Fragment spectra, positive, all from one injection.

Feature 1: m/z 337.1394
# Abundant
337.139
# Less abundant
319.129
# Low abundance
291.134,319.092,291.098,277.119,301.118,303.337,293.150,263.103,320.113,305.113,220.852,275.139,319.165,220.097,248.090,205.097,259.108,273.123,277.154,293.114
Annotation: Tentative composition C16H21N2O6+. Confidence 0.85. RT = 2.4 min

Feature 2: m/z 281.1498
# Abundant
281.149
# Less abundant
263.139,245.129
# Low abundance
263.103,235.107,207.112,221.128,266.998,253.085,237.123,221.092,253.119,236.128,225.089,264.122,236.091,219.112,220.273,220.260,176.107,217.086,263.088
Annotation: The ion is C14H21N2O4+. Confidence 0.99. RT = 2.4 min.
Chance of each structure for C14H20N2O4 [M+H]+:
NCCCC(NC(Cc1ccccc1)C(=O)O)C(=O)O (0.16)
2,5-bis(propylamino)terephthalic acid, CCCNc1cc(C(=O)O)c(NCCC)cc1C(=O)O (0.09)
something else (0.75)

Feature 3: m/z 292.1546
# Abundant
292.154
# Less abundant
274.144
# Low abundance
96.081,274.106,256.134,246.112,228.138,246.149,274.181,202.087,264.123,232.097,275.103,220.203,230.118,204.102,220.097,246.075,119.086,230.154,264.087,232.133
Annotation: Likely formula C16H21NO4 ([M+H]+, ion C16H22NO4+). Confidence 0.92. RT = 2.4 min.
Chance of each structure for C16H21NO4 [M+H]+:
O=C1CC2CC3C(=O)C4(O)N5CCCC13C4(C2)C(O)CC5 (0.18)
O=C1C=C2C(O)(CCCN3CCC4=CCC(O)CC423)CO1 (0.12)
something else (0.70)

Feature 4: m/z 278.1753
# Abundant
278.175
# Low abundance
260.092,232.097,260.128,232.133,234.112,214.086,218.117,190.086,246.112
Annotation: No confident match or formula. RT = 2.5 min

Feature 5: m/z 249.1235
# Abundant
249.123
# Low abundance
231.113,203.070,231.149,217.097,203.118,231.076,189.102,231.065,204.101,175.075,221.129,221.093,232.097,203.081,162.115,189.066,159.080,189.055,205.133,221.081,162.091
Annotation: The ion is C13H17N2O3+. Confidence 0.92. RT = 2.5 min.
Chance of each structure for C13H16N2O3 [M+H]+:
O=C(O)CN1CC2CC(C1)c1cccc(=O)n1C2 (0.15)
CC(NCCc1c[nH]c2ccc(O)cc12)C(=O)O (0.05)
COC12CCCN1C1=C(C2)C(=O)C(N)=C(C)C1=O (0.04)
something else (0.76)

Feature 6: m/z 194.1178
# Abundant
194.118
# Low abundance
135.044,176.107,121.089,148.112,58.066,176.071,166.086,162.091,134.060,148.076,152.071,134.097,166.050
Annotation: The ion is C11H16NO2+. Confidence 1.00. RT = 2.5 min

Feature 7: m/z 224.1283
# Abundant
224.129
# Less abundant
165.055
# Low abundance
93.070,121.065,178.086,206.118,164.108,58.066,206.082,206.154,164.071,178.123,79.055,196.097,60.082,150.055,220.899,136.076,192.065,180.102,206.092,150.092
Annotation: The ion is C12H18NO3+. Confidence 0.98. RT = 2.5 min

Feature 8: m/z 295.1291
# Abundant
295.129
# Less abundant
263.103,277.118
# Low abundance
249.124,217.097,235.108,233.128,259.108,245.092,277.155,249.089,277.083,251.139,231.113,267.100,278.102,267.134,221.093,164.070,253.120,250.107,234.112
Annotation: The ion is C14H19N2O5+. Confidence 0.95. RT = 2.6 min

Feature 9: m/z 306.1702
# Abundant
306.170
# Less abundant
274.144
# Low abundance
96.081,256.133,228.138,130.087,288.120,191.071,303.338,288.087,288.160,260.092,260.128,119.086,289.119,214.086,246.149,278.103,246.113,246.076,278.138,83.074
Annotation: Likely formula C17H23NO4 ([M+H]+, ion C17H24NO4+). Confidence 0.78. RT = 2.6 min.
Chance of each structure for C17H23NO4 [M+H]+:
COC1CC=C2CCN3CCCC4(O)COC(=O)C=C4C23C1 (0.19)
something else (0.81)

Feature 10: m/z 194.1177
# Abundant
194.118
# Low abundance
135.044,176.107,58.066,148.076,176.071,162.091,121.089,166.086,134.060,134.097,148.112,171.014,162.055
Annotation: The ion is C11H16NO2+. Confidence 0.98. RT = 2.6 min

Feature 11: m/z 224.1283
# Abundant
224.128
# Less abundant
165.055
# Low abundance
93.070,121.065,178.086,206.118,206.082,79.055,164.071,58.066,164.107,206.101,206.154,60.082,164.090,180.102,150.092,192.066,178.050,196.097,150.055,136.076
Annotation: The ion is C12H18NO3+. Confidence 0.98. RT = 2.6 min

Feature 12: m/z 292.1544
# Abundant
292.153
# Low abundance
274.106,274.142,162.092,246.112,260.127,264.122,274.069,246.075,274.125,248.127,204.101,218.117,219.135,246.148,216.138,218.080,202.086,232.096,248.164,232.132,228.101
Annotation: Unassigned. RT = 2.7 min

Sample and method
Listed for the study as a whole: Synechococcus, environmental samples
Acquired on: Orbitrap QExactive HF
Preparation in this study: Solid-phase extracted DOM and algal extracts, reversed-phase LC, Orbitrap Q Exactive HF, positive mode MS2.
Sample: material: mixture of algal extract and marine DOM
Dataset: DOM Interlab-LCMS 2021 - lab15
Repository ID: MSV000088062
